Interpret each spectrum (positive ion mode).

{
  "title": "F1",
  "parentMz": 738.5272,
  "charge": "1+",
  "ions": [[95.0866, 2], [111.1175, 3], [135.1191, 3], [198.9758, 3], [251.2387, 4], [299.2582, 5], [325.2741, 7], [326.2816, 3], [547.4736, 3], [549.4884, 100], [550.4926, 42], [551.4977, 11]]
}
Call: [M+NH4]+ of PG 32:1, C38H73O10P (rule-based lipid annotation). Retention 740 s.
Assigned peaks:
  299.2582: C18H35O3+
  325.2741: C20H37O3+
  549.4884: C35H65O4+

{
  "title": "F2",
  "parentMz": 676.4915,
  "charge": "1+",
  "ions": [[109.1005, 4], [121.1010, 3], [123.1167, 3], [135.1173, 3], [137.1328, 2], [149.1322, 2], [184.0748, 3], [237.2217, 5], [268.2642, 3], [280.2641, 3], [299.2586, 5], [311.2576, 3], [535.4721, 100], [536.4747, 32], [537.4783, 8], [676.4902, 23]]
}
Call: Lipid: PE 31:1 (C36H70NO8P, [M+H]+). Retention 801 s.
Assigned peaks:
  237.2217: C16H29O+
  299.2586: C18H35O3+
  535.4721: C34H63O4+
  676.4902: C36H71NO8P+ precursor

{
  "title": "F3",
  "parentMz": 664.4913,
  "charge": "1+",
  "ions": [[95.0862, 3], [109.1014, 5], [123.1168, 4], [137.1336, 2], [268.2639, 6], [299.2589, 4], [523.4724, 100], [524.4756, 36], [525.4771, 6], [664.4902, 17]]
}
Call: Lipid: PE 30:0 (C35H70NO8P, [M+H]+). Retention 810 s.
Assigned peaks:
  109.1014: C8H13+
  123.1168: C9H15+
  268.2639: C17H34NO+
  299.2589: C18H35O3+
  523.4724: C33H63O4+
  664.4902: C35H71NO8P+ precursor

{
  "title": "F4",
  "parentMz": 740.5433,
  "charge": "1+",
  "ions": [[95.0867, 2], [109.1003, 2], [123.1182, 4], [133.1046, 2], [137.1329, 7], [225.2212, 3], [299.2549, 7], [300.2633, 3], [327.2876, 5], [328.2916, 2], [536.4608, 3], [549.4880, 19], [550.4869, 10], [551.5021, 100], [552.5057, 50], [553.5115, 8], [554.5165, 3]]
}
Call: Lipid: PG 32:0 (C38H75O10P, [M+NH4]+). Retention 809 s.
Assigned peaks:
  137.1329: C10H17+
  549.4880: C35H65O4+
  551.5021: C35H67O4+

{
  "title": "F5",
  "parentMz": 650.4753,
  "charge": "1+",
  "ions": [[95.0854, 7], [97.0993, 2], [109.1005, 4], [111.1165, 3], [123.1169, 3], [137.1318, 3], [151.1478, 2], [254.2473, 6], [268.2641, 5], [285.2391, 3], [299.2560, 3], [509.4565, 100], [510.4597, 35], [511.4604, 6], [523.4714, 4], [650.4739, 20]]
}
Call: Level 3: PE 29:0 | C34H68NO8P | [M+H]+. Retention 743 s.
Assigned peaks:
  95.0854: C7H11+
  254.2473: C16H32NO+
  268.2641: C17H34NO+
  509.4565: C32H61O4+
  523.4714: C33H63O4+
  650.4739: C34H69NO8P+ precursor

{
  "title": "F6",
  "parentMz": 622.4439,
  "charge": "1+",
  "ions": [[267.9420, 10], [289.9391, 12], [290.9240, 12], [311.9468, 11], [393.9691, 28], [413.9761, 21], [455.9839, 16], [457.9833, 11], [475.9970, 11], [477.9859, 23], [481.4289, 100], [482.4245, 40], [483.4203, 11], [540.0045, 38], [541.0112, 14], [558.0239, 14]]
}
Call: Level 3: PE 27:0 | C32H64NO8P | [M+H]+. Retention 683 s.

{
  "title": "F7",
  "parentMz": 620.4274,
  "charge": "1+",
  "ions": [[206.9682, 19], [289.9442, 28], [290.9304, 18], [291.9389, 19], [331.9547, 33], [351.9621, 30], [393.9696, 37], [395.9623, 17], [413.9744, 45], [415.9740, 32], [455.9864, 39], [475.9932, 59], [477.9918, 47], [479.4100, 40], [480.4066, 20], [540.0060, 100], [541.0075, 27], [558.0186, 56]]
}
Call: Fragments are those of a phosphatidylethanolamine. Mass fits PE 27:1, C32H62NO8P, as [M+H]+. Retention 649 s.
Assigned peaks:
  206.9682: C5H4O7P+
  479.4100: C30H55O4+
  480.4066: C29H54NO4+

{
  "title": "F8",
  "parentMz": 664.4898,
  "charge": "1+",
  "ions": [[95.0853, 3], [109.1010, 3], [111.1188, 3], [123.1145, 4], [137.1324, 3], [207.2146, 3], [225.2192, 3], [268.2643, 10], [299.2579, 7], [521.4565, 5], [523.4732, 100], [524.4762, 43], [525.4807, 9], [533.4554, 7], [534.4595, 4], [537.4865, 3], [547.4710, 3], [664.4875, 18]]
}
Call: [M+H]+ of PE 30:0, C35H70NO8P (rule-based lipid annotation). Retention 806 s.
Assigned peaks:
  268.2643: C17H34NO+
  299.2579: C18H35O3+
  521.4565: C33H61O4+
  523.4732: C33H63O4+
  533.4554: C34H61O4+
  664.4875: C35H71NO8P+ precursor

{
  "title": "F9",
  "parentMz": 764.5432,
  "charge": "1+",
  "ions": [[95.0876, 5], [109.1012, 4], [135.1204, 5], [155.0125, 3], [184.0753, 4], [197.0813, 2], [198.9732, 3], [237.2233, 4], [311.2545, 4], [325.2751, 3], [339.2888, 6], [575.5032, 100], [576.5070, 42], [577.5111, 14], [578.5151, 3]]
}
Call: [M+NH4]+ of PG 34:2, C40H75O10P (rule-based lipid annotation). Retention 760 s.
Assigned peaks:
  339.2888: C21H39O3+
  575.5032: C37H67O4+

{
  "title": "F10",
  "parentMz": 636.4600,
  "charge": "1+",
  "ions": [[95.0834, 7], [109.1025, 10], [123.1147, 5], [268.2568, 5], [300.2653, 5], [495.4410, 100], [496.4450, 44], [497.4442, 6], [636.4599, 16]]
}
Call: [M+H]+ of PE 28:0, C33H66NO8P (rule-based lipid annotation). Only the total of carbons and double bonds is known. Retention 704 s.
Assigned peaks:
  495.4410: C31H59O4+
  636.4599: C33H67NO8P+ precursor

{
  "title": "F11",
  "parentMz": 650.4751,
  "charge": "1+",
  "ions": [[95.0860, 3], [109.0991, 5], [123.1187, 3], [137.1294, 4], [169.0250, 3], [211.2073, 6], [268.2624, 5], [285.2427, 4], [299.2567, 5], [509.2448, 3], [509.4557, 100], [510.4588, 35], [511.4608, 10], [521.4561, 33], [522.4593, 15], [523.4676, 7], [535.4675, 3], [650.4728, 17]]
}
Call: Composition C34H69NO8P+; not identified further. Likely class: Glycerophospholipids. Retention 808 s.
Assigned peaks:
  268.2624: C17H34NO+
  509.4557: C32H61O4+
  521.4561: C33H61O4+
  650.4728: C34H69NO8P+ precursor

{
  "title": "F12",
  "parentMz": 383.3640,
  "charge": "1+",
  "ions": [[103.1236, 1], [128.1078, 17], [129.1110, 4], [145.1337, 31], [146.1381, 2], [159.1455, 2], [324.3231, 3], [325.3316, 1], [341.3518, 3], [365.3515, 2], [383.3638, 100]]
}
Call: Ion C23H47N2O2+, likely [M+H]+ of C23H46N2O2; structure open. Retention 571 s.
Assigned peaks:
  128.1078: C7H14NO+
  145.1337: C7H17N2O+
  341.3518: C21H45N2O+ (C2H2O lost)
  365.3515: C23H45N2O+ (H2O lost)
  383.3638: C23H47N2O2+ precursor
Chance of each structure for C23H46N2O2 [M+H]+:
  0.19 CCCCCCCCCCCCCCCC(=O)NCCCCCNC(C)=O (in silico)
  0.81 other

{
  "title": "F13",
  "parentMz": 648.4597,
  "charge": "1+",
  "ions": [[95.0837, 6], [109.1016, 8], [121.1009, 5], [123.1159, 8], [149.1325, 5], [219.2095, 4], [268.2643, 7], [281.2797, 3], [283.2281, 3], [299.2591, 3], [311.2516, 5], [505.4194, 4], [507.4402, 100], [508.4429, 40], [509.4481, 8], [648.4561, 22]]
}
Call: [M+H]+ of PE 29:1, C34H66NO8P (rule-based lipid annotation). Retention 700 s.
Assigned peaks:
  109.1016: C8H13+
  121.1009: C9H13+
  149.1325: C11H17+
  268.2643: C17H34NO+
  507.4402: C32H59O4+
  648.4561: C34H67NO8P+ precursor

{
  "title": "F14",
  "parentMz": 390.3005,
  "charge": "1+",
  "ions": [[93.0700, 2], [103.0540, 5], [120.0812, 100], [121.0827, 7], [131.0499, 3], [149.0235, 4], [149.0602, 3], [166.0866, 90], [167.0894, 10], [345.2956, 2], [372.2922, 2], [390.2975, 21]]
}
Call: Level 2: Phe-C15:0 | C24H39NO3 | [M+H]+ | CCCCCCCCCCCCCCC(=O)NC(Cc1ccccc1)C(=O)O The spectrum does not place double bonds or branches. Retention 597 s.
Assigned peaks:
  103.0540: C8H7+
  120.0812: C8H10N+
  131.0499: C9H7O+
  149.0602: C9H9O2+
  166.0866: C9H12NO2+
  390.2975: C24H40NO3+ precursor

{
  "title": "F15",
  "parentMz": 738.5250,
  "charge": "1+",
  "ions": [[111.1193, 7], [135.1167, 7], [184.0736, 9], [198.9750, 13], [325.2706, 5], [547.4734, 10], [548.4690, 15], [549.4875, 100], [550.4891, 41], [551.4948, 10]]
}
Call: [M+NH4]+ of PG 32:1, C38H73O10P (rule-based lipid annotation). Only the total of carbons and double bonds is known. Retention 728 s.
Assigned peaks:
  135.1167: C10H15+
  547.4734: C35H63O4+
  549.4875: C35H65O4+

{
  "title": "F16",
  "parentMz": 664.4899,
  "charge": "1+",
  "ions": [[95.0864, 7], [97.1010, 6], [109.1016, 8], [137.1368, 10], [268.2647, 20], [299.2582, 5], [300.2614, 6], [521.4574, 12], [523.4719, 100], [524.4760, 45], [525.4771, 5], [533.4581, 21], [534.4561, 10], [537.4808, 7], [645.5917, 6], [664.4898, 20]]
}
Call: phosphatidylethanolamine; PE 30:0; C35H70NO8P; [M+H]+. Retention 805 s.
Assigned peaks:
  95.0864: C7H11+
  97.1010: C7H13+
  109.1016: C8H13+
  268.2647: C17H34NO+
  299.2582: C18H35O3+
  521.4574: C33H61O4+
  523.4719: C33H63O4+
  533.4581: C34H61O4+
  664.4898: C35H71NO8P+ precursor

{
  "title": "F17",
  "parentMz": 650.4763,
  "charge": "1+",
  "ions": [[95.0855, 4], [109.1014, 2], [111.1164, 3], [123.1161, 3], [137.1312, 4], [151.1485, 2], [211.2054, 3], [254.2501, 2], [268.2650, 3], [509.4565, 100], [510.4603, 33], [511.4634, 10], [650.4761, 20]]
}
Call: Fragments are those of a phosphatidylethanolamine. Mass fits PE 29:0, C34H68NO8P, as [M+H]+. Retention 775 s.
Assigned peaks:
  95.0855: C7H11+
  509.4565: C32H61O4+
  650.4761: C34H69NO8P+ precursor

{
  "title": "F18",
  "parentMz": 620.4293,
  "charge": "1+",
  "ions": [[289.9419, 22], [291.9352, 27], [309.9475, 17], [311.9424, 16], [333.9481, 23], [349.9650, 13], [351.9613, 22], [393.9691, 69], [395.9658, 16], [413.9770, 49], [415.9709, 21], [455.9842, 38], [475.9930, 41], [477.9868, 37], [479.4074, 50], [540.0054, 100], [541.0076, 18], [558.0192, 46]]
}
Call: Level 3: PE 27:1 | C32H62NO8P | [M+H]+. Sum composition; the individual chains are not resolved. Retention 643 s.
Assigned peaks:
  479.4074: C30H55O4+

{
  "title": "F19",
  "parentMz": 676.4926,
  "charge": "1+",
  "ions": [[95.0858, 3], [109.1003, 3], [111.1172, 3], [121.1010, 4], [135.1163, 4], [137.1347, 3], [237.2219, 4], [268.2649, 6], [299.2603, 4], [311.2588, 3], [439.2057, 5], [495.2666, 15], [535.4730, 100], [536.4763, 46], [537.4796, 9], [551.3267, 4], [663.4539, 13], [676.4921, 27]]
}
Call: [M+H]+ of PE 31:1, C36H70NO8P (rule-based lipid annotation). Sum composition; the individual chains are not resolved. Retention 767 s.
Assigned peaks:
  237.2219: C16H29O+
  268.2649: C17H34NO+
  535.4730: C34H63O4+
  676.4921: C36H71NO8P+ precursor

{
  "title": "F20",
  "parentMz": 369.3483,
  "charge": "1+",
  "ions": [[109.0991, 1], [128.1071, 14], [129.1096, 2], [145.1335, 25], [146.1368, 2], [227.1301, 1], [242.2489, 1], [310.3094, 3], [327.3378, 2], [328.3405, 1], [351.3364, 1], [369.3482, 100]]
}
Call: Composition C22H45N2O2+; not identified further. Likely class: Carboximidic acids and derivatives. Retention 538 s.
Assigned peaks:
  128.1071: C7H14NO+
  145.1335: C7H17N2O+
  310.3094: C20H40NO+ (C2H5NO lost)
  327.3378: C20H43N2O+ (C2H2O lost)
  369.3482: C22H45N2O2+ precursor

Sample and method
Source: Stenotrophomonas
MS platform: maXis 4G
Sample metadata: material: microbial isolate extract
Project: Subset of metabolome from diseased human lung for protocol example
